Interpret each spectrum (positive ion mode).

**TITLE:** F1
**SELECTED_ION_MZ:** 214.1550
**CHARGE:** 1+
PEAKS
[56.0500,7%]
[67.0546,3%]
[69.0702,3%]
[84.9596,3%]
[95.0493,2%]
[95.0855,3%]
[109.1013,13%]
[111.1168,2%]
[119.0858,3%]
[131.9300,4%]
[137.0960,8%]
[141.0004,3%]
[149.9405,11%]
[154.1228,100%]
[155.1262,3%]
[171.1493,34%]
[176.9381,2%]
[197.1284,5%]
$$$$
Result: Ion formula probably C10H20N3O2+. RT = 1.5 min.
Candidates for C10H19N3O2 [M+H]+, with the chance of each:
- 2-[1-(aminomethyl)cyclohexyl]-N-carbamoylacetamide, NCC1(CC(=O)NC(N)=O)CCCCC1 (12%)
- 6-[(4S,5R)-5-methyl-2-oxoimidazolidin-4-yl]hexanamide, CC1NC(=O)NC1CCCCCC(N)=O (7%)
- not listed (81%)
Fragment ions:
- 56.0500: C3H6N+
- 109.1013: C8H13+
- 137.0960: C9H13O+ (loss of CH7N3O)
- 154.1228: C9H16NO+ (loss of CH4N2O)
- 171.1493: C9H19N2O+ (loss of HNCO)
- 197.1284: C10H17N2O2+ (loss of NH3)

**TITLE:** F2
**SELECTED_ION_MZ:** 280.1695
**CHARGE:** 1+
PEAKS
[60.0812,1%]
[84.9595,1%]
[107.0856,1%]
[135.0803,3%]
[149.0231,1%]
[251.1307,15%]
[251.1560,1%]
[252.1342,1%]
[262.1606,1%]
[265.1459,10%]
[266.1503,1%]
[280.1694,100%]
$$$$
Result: Likely formula C19H21NO ([M+H]+, ion C19H22NO+). RT = 2.4 min.
Candidates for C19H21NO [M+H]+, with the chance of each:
- CCC12CCC(=O)C(C)=C1c1ccc3[nH]cc(C)c3c1C2 (13%)
- 2,6-diethyl-4-(3-methyl-1H-indol-2-yl)phenol, CCc1cc(-c2[nH]c3ccccc3c2C)cc(CC)c1O (4%)
- not listed (83%)
Fragment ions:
- 60.0812: C3H10N+
- 107.0856: C8H11+
- 135.0803: C9H11O+
- 251.1307: C17H17NO+•
- 265.1459: C18H19NO+•
- 280.1694: C19H22NO+ (precursor)

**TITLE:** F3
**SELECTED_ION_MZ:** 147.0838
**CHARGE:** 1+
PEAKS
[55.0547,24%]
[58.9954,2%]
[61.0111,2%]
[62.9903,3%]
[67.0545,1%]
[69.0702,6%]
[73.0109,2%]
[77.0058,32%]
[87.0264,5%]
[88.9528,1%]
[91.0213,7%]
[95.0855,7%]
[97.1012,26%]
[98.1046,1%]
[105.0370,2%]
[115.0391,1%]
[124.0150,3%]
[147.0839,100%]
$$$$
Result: Likely formula C7H14OS ([M+H]+, ion C7H15OS+). RT = 1.6 min.
Fragment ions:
- 55.0547: C4H7+ (loss of C3H8OS)
- 58.9954: C2H3S+ (loss of C5H12O)
- 61.0111: C2H5S+ (loss of C5H10O)
- 62.9903: CH3OS+ (loss of C6H12)
- 67.0545: C5H7+ (loss of C2H8OS)
- 69.0702: C5H9+ (loss of C2H6OS)
- 73.0109: C3H5S+ (loss of C4H10O)
- 77.0058: C2H5OS+ (loss of C5H10)
- 87.0264: C4H7S+ (loss of C3H8O)
- 91.0213: C3H7OS+ (loss of C4H8)
- 95.0855: C7H11+ (loss of H4OS)
- 97.1012: C7H13+ (loss of H2OS)
- 105.0370: C4H9OS+ (loss of C3H6)
- 147.0839: C7H15OS+ (precursor)

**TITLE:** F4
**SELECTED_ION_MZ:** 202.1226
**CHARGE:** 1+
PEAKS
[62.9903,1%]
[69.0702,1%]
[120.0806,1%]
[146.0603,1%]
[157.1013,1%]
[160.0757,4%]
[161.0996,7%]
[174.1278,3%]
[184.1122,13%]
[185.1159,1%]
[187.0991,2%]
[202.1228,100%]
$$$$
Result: Composition C13H16NO+; not identified further. Class: Indoles and derivatives. RT = 2.4 min.
Fragment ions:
- 69.0702: C5H9+
- 120.0806: C8H10N+ (loss of C5H6O)
- 146.0603: C9H8NO+ (loss of C4H8)
- 157.1013: C12H13+ (loss of CH3NO)
- 160.0757: C10H10NO+ (loss of C3H6)
- 174.1278: C12H16N+ (loss of CO)
- 184.1122: C13H14N+ (loss of H2O)
- 187.0991: C12H13NO+•
- 202.1228: C13H16NO+ (precursor)

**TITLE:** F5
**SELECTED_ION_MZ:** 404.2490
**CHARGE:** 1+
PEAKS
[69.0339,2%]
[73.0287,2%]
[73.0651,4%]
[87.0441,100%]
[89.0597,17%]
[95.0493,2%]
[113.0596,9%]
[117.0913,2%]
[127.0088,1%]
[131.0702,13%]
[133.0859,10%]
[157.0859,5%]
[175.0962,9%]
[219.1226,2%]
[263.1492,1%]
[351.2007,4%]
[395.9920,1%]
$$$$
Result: Composition C16H38NO10+; not identified further. This ion alone may not settle the call. RT = 1.7 min.
Fragment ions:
- 73.0651: C4H9O+
- 87.0441: C4H7O2+
- 89.0597: C4H9O2+
- 113.0596: C6H9O2+
- 131.0702: C6H11O3+
- 133.0859: C6H13O3+
- 157.0859: C8H13O3+
- 175.0962: C8H15O4+
- 351.2007: C16H31O8+ (loss of 2 H2O + NH3)

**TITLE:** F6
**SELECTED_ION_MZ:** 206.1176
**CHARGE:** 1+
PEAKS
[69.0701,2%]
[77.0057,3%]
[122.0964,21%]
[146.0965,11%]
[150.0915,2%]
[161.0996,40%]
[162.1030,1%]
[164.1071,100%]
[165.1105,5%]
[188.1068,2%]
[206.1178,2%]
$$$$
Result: Likely formula C12H15NO2 ([M+H]+, ion C12H16NO2+). RT = 2.3 min.
Fragment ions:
- 122.0964: C8H12N+ (loss of C4H4O2)
- 146.0965: C10H12N+ (loss of C2H4O2)
- 164.1071: C10H14NO+ (loss of C2H2O)
- 206.1178: C12H16NO2+ (precursor)

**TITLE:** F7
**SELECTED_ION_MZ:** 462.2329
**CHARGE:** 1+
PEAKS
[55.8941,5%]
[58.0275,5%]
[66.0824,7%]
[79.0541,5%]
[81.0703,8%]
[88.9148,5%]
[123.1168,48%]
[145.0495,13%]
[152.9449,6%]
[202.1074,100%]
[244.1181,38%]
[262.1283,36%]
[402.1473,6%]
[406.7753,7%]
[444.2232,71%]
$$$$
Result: Composition C21H36NO10+; not identified further. RT = 1.6 min.
Fragment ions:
- 79.0541: C6H7+
- 81.0703: C6H9+
- 123.1168: C9H15+
- 145.0495: C6H9O4+
- 202.1074: C9H16NO4+
- 244.1181: C11H18NO5+
- 262.1283: C11H20NO6+
- 444.2232: C21H34NO9+ (loss of H2O)

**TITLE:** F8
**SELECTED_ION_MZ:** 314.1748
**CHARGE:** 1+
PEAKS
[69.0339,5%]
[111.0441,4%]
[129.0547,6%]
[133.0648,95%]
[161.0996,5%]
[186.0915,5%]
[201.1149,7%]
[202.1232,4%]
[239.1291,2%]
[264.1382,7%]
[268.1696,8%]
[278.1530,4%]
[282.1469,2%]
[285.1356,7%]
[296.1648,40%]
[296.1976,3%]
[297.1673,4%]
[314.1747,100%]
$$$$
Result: Composition C19H24NO3+; not identified further. RT = 2.3 min.
Fragment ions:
- 69.0339: C4H5O+
- 111.0441: C6H7O2+
- 129.0547: C6H9O3+
- 133.0648: C9H9O+
- 186.0915: C12H12NO+
- 202.1232: C13H16NO+
- 264.1382: C18H18NO+ (loss of CH6O2)
- 268.1696: C18H22NO+ (loss of CH2O2)
- 278.1530: C19H20NO+ (loss of 2 H2O)
- 296.1648: C19H22NO2+ (loss of H2O)
- 314.1747: C19H24NO3+ (precursor)

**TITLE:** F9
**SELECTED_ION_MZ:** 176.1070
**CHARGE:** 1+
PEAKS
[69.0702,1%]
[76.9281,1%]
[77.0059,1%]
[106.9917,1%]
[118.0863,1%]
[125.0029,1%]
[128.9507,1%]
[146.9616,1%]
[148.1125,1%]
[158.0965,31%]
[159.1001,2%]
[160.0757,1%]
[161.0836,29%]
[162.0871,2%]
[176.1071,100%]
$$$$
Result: Likely formula C11H13NO ([M+H]+, ion C11H14NO+). RT = 2.1 min.
Candidates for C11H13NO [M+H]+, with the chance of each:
- P-Dimethylaminocinnamaldehyde, CN(C)c1ccc(C=CC=O)cc1 (24%)
- 2,4,7-trimethyl-1H-indol-6-ol, Cc1cc2c(C)cc(O)c(C)c2[nH]1 (4%)
- not listed (72%)
Fragment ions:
- 158.0965: C11H12N+ (loss of H2O)
- 161.0836: C10H11NO+•
- 176.1071: C11H14NO+ (precursor)

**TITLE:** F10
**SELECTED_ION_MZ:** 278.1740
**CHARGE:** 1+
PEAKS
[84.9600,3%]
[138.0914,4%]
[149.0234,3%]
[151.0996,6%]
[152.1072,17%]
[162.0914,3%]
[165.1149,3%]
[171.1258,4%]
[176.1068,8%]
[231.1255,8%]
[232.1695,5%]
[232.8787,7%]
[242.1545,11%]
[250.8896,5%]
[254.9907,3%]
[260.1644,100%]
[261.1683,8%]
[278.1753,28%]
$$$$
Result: Likely formula C16H23NO3 ([M+H]+, ion C16H24NO3+). RT = 2.0 min.
Fragment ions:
- 152.1072: C9H14NO+
- 176.1068: C11H14NO+
- 232.1695: C15H22NO+ (loss of CH2O2)
- 242.1545: C16H20NO+ (loss of 2 H2O)
- 260.1644: C16H22NO2+ (loss of H2O)
- 278.1753: C16H24NO3+ (precursor)

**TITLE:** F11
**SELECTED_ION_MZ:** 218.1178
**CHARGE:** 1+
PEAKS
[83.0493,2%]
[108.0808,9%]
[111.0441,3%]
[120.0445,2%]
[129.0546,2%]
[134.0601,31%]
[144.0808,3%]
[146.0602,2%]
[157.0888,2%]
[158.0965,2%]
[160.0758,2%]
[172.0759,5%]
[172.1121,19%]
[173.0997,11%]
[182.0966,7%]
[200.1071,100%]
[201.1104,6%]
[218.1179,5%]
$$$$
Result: Composition C13H16NO2+; not identified further. RT = 2.2 min.
Fragment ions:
- 108.0808: C7H10N+
- 134.0601: C8H8NO+ (loss of C5H8O)
- 172.0759: C11H10NO+ (loss of C2H6O)
- 172.1121: C12H14N+ (loss of CH2O2)
- 182.0966: C13H12N+ (loss of 2 H2O)
- 200.1071: C13H14NO+ (loss of H2O)
- 218.1179: C13H16NO2+ (precursor)

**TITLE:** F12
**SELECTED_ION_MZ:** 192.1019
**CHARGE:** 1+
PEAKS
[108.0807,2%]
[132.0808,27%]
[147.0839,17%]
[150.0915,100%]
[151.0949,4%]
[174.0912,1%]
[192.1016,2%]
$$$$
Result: Composition C11H14NO2+; not identified further. Class: Pyridines and derivatives. RT = 2.0 min.
Fragment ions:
- 132.0808: C9H10N+ (loss of C2H4O2)
- 150.0915: C9H12NO+ (loss of C2H2O)
- 192.1016: C11H14NO2+ (precursor)

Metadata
Source given for the study: environmental samples
Instrument: Q Exactive
Preparation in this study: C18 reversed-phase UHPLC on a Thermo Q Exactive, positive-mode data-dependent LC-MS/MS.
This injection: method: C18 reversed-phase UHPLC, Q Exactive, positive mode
Project: EMP 500 Metabolomics
Repository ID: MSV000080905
